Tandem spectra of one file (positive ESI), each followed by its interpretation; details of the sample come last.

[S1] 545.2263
**Intense (>30%)** 409.2070 [C28H26FN2+]
**Moderate (10-30%)** 410.2061,392.1667,543.2123
**Faint (<10%)** 502.3261,266.0850 [C13H16NO3S+],130.0694 [C6H12NS+],271.1115,286.1016 [C20H13FN+],512.1716,543.3447,284.0939,399.1434,441.1506 [C28H25O3S+],367.1318 [C25H19O3+],542.1968,283.1351,412.2050,279.0914,297.1483 [C19H21O3+],373.1482,407.1408
Assignment: C32H34FN2O3S+ fits the precursor and fragments; [M+H]+ of C32H33FN2O3S. Structure not assigned. tR 11.4 min.

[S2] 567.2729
**Intense (>30%)** 130.0643 [C9H8N+],284.1396 [C16H18N3O2+]
**Moderate (10-30%)** 285.1419,131.0659
**Faint (<10%)** 132.0770 [C4H10N3O2+]
Assignment: The ion is C32H35N6O4+. Class: Carboxylic acids and derivatives. Estimated probability 1.00. tR 9.3 min.

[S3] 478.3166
**Intense (>30%)** 335.2356 [C24H31O+],442.2905,424.2801 [C24H40O6+•],443.2954
**Moderate (10-30%)** 336.2387,317.2268 [C24H29+],425.2825,353.2427
**Faint (<10%)** 460.2974,337.2368 [C20H33O4+],372.2482,342.2061,444.2970,396.2903 [C26H38NO2+],354.2382
Assignment: The ion is C27H44NO6+. Class: Steroids and steroid derivatives. Estimated probability 0.99. tR 15.0 min.

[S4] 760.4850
**Intense (>30%)** 383.3298 [C27H43O+],401.3425 [C27H45O2+],545.3801
**Moderate (10-30%)** 384.3255 [C26H42NO+],402.3498 [C27H46O2+•],342.1183 [C15H20NO8+]
**Faint (<10%)** 325.1263,546.3827,400.3549,418.1698 [C18H28NO10+],326.1232 [C15H20NO7+],456.2560,338.1201 [C23H16NO2+],758.2691,385.3320,255.2101 [C19H27+],343.1074,340.1793,473.1521,365.3369,405.1373,427.2767
Assignment: The ion is C39H70NO13+. Estimated probability 0.97. tR 13.4 min.

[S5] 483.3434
**Intense (>30%)** 412.2843 [C26H38NO3+],430.2935 [C26H40NO4+]
**Moderate (10-30%)** 413.2869,337.2502 [C19H33N2O3+],431.2991,448.3038 [C26H42NO5+]
**Faint (<10%)** 338.2554,466.3102,319.2350,449.3087
Assignment: [M+NH4]+ of C26H43NO6: glycocholic acid, CC(CCC(=O)NCC(=O)O)C1CCC2C3C(O)CC4CC(O)CCC4(C)C3CC(O)C12C, or an isomer much like it. Class: Steroids and steroid derivatives. Estimated probability 0.99. tR 14.4 min.
Possible structures for C26H43NO6 [M+NH4]+ (probability): 0.36 glycocholic acid, CC(CCC(=O)NCC(=O)O)C1CCC2C3C(O)CC4CC(O)CCC4(C)C3CC(O)C12C; 0.15 CC(CCC(=O)NCC(=O)O)C1CCC2C3(O)CCC4CC(O)CCC4(C)C3CC(O)C12C; 0.13 glycohyocholic acid, CC(CCC(=O)NCC(=O)O)C1CCC2C3C(O)C(O)C4CC(O)CCC4(C)C3CCC12C; 0.12 CC(CCC(=O)NCC(=O)O)C1CCC2C3CC(O)C4CC(O)CCC4(C)C3CC(O)C12C; 0.24 other

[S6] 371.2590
**Intense (>30%)** 371.2578 [C24H35O3+ precursor],353.2475 [C24H33O2+],335.2354 [C24H31O+]
**Moderate (10-30%)** 354.2494,336.2403,105.0679,355.2612,317.2263 [C24H29+]
**Faint (<10%)** 119.0844,283.2035,301.2133,293.1914 [C21H25O+],295.2061 [C21H27O+],277.1959 [C21H25+],271.1757,107.0814
Assignment: The ion is C24H35O3+. Class: Steroids and steroid derivatives. Estimated probability 0.99. tR 13.6 min.

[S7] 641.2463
**Intense (>30%)** 623.2339 [C29H34F3N4O8+],624.2371
**Moderate (10-30%)** 641.2454 [C29H36F3N4O9+ precursor]
**Faint (<10%)** 137.0220,625.2374,487.2148,282.1805,505.2253,418.1957
Assignment: Best formula C29H35F3N4O9 as [M+H]+; not identified further. tR 9.5 min.

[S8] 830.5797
**Intense (>30%)** 424.3058 [C24H42NO5+],425.3094 [C21H45O8+]
**Moderate (10-30%)** 371.2578 [C24H35O3+],353.2471 [C24H33O2+],354.2507 [C16H36NO7+],372.2604,335.2360 [C24H31O+],426.3112
**Faint (<10%)** 336.2394 [C16H34NO6+],389.2729
Assignment: The ion is C48H80NO10+. Another ion of the same compound would help confirm this. Estimated probability 0.90. tR 13.6 min.

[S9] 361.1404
**Intense (>30%)** 273.1237 [C15H17N2O3+],361.1408 [C18H21N2O6+ precursor],301.1201 [C16H17N2O4+],283.1051 [C13H17NO6+•],333.1433 [C17H21N2O5+],315.1361 [C17H19N2O4+]
**Moderate (10-30%)** 343.1338,302.1178,334.1473,255.1128 [C15H15N2O2+],274.1252
**Faint (<10%)** 271.1119,316.1327,341.1508,272.1058,344.1262,297.1172,103.0509 [C3H7N2O2+],359.1520,284.1150 [C13H18NO6+],342.1451,345.1218
Assignment: Likely formula C18H20N2O6 ([M+H]+, ion C18H21N2O6+). Estimated probability 0.92. tR 9.6 min.
Possible structures for C18H20N2O6 [M+H]+ (probability): 0.09 CC1=C(CCC(=O)O)C(=Cc2[nH]c(C=O)c(C)c2CCC(=O)O)NC1=O (in silico); 0.03 Cc1c(-c2[nH]c(C=O)c(CCC(=O)O)c2C)[nH]c(C=O)c1CCC(=O)O (in silico); 0.03 Cc1c(C=O)[nH]c(-c2[nH]c(C=O)c(C)c2CCC(=O)O)c1CCC(=O)O (in silico); 0.85 other

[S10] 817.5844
**Intense (>30%)** 373.2736 [C24H37O3+],355.2629 [C24H35O2+],374.2775,356.2665
**Moderate (10-30%)** 391.2835 [C24H39O4+],375.2795
**Faint (<10%)** 782.5627,392.2857,337.2529 [C24H33O+],357.2687,338.2545,781.5588 [C48H77O8+],800.5679
Assignment: The ion is C48H81O10+. Class: Steroids and steroid derivatives. Estimated probability 1.00. tR 14.5 min.
Possible structures for C24H40O5 [2M+H]+ (probability): 0.30 cholic acid, CC(CCC(=O)O)C1CCC2C3C(O)CC4CC(O)CCC4(C)C3CC(O)C12C; 0.70 other

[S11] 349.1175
**Intense (>30%)** 303.1141 [C19H15N2O2+],257.1065 [C18H13N2+]
**Moderate (10-30%)** 256.0965 [C15H14NO3+],304.1138,349.1190 [C20H17N2O4+ precursor]
**Faint (<10%)** 285.1018 [C19H13N2O+],277.2148,255.0866
Assignment: Likely formula C20H16N2O4 ([M+H]+, ion C20H17N2O4+). Estimated probability 0.97. tR 14.1 min.
Possible structures for C20H16N2O4 [M+H]+ (probability): 0.10 O=C(O)C=CC=Cc1ccnc(-c2cc(C=CC=CC(=O)O)ccn2)c1; 0.09 O=C(O)Cc1c(-c2[nH]c3ccccc3c2CC(=O)O)[nH]c2ccccc12 (in silico); 0.04 2,3-bis(1H-indol-3-yl)butanedioic acid, O=C(O)C(c1c[nH]c2ccccc12)C(C(=O)O)c1c[nH]c2ccccc12; 0.77 other

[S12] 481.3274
**Intense (>30%)** 428.2785 [C26H38NO4+],410.2672,335.2360 [C24H31O+]
**Moderate (10-30%)** 446.2917 [C26H40NO5+],429.2845,464.2994 [C26H42NO6+],411.2720,336.2406
**Faint (<10%)** 447.2937,465.3049,353.2473 [C24H33O2+],328.1881,317.2227 [C19H29N2O2+],430.2816
Assignment: Likely formula C26H41NO6 ([M+NH4]+, ion C26H45N2O6+). Class: Steroids and steroid derivatives. Estimated probability 0.98. tR 14.1 min.
Possible structures for C26H41NO6 [M+NH4]+ (probability): 0.24 7-oxo-glycodeoxycholate, CC(CCC(=O)NCC(=O)O)C1CCC2C3C(=O)CC4CC(O)CCC4(C)C3CC(O)C12C; 0.76 other

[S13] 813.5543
**Intense (>30%)** 371.2572 [C24H35O3+],353.2475 [C24H33O2+],372.2616,389.2671 [C24H37O4+]
**Moderate (10-30%)** 354.2527,335.2375 [C24H31O+],390.2706,373.2676,336.2377,355.2552
**Faint (<10%)** 391.2690,408.2767,407.2809 [C24H39O5+]
Assignment: The ion is C48H77O10+. Class: Steroids and steroid derivatives. Estimated probability 1.00. tR 13.7 min.

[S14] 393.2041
**Intense (>30%)** 393.2030 [C20H29N2O6+ precursor]
**Moderate (10-30%)** 259.1403,375.1914 [C20H27N2O5+]
**Faint (<10%)** 260.1414,376.1878
Assignment: Likely formula C20H28N2O6 ([M+H]+, ion C20H29N2O6+). Class: Diazanaphthalenes. Estimated probability 0.95. tR 11.2 min.
Possible structures for C20H28N2O6 [M+H]+ (probability): 0.49 Hunanamycin A, Cc1cc2c3c(c1C)C(C)(C)CCn3c(=O)c(=O)n2CC(O)C(O)C(O)CO; 0.17 Cc1cc2nc(OCC(O)C(O)C(O)CO)c(=O)n3c2c(c1C)C(C)(C)CC3; 0.34 other

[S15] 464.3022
**Intense (>30%)** 335.2367 [C24H31O+],428.2785 [C26H38NO4+],410.2688 [C26H36NO3+]
**Moderate (10-30%)** 336.2396,429.2792,353.2477 [C24H33O2+],317.2245,411.2711
**Faint (<10%)** 328.1914,412.2829,302.1753 [C18H24NO3+],430.2932,337.2451,446.2852,105.0657,318.2241 [C23H28N+]
Assignment: Likely formula C26H41NO6 ([M+H]+, ion C26H42NO6+). Class: Steroids and steroid derivatives. Estimated probability 0.92. tR 14.2 min.
Possible structures for C26H41NO6 [M+H]+ (probability): 0.26 7-oxo-glycodeoxycholate, CC(CCC(=O)NCC(=O)O)C1CCC2C3C(=O)CC4CC(O)CCC4(C)C3CC(O)C12C; 0.74 other

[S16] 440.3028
**Intense (>30%)** 387.2508 [C24H35O4+],369.2413 [C24H33O3+],351.2313 [C24H31O2+]
**Moderate (10-30%)** 388.2506 [C23H34NO4+],370.2449,371.2470
**Faint (<10%)** 405.2631 [C24H37O5+],333.2162,353.2460,352.2245,438.1799,389.2600,275.1680,424.2502,105.0656
Assignment: The ion is C24H42NO6+. Estimated probability 0.97. tR 12.2 min.

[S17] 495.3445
**Intense (>30%)** 442.2944 [C27H40NO4+],424.2820 [C24H40O6+•],335.2350,443.2972
**Moderate (10-30%)** 478.3155 [C27H44NO6+],460.3048 [C27H42NO5+],425.2819 [C26H37N2O3+],353.2391
**Faint (<10%)** 336.2373,445.2899,479.3159,461.3145,317.2251 [C24H29+],342.1959,444.2922
Assignment: Likely formula C27H43NO6 ([M+NH4]+, ion C27H47N2O6+). Class: Steroids and steroid derivatives. Estimated probability 0.96. tR 15.0 min.

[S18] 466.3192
**Intense (>30%)** 412.2846 [C26H38NO3+],337.2525 [C24H33O+]
**Moderate (10-30%)** 413.2886,430.2945 [C26H40NO4+],319.2399
**Faint (<10%)** 338.2557,431.2980,414.2924
Assignment: Formula C26H43NO6, ion [M+H]+. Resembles glycocholic acid (CC(CCC(=O)NCC(=O)O)C1CCC2C3C(O)CC4CC(O)CCC4(C)C3CC(O)C12C) but not peak for peak; possibly an isomer. Belongs to Steroids and steroid derivatives. tR 14.3 min.

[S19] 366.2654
**Intense (>30%)** 313.2160 [C21H29O2+],331.2234
**Moderate (10-30%)** 314.2114 [C20H28NO2+],295.2075 [C21H27O+]
**Faint (<10%)** 296.2070,332.2275,333.2171,297.2130,349.2268,322.1476,120.0380
Assignment: The ion is C21H36NO4+. Estimated probability 0.98. tR 14.1 min.

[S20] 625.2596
**Intense (>30%)** 488.1689 [C28H26NO7+],460.1738 [C27H26NO6+]
**Moderate (10-30%)** 489.1714,323.0934 [C19H15O5+],282.0894 [C17H14O4+•]
**Faint (<10%)** 461.1812,625.2518 [C36H37N2O8+ precursor],121.0625,490.1772,265.0860 [C17H13O3+],297.1095 [C13H17N2O6+]
Assignment: Likely formula C36H36N2O8 ([M+H]+, ion C36H37N2O8+). Estimated probability 0.99. tR 12.3 min.
Possible structures for C36H36N2O8 [M+H]+ (probability): 0.11 Cannabisin D, COc1cc(C2c3cc(O)c(OC)cc3C=C(C(=O)NCCc3ccc(O)cc3)C2C(=O)NCCc2ccc(O)cc2)ccc1O; 0.05 COc1cc(C2c3cc(O)c(OC)cc3C(=CC(=O)NCCc3ccc(O)cc3)C2C(=O)NCCc2ccc(O)cc2)ccc1O; 0.03 Grossamide or its isomer, COc1cc(C2Oc3c(OC)cc(C=CC(=O)NCCc4ccc(O)cc4)cc3C2C(=O)NCCc2ccc(O)cc2)ccc1O; 0.03 COc1cc(C=C(C(=O)NCCc2ccc(O)cc2)C(=Cc2ccc(O)c(OC)c2)C(=O)NCCc2ccc(O)cc2)ccc1O; 0.78 other

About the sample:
Organisms in the study include: Salinispora, Pseudomonas stutzeri, Pseudomonas plecoglossicida, Bacillus velezensis
Acquired on: micrOTOF-Q II
Preparation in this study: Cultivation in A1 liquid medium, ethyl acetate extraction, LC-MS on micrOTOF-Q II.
Medium: A1 liquid medium
Extract: ethyl acetate
Material: culture extract
Dataset: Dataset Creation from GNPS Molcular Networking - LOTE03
Tags: Marine, Bacteria
MassIVE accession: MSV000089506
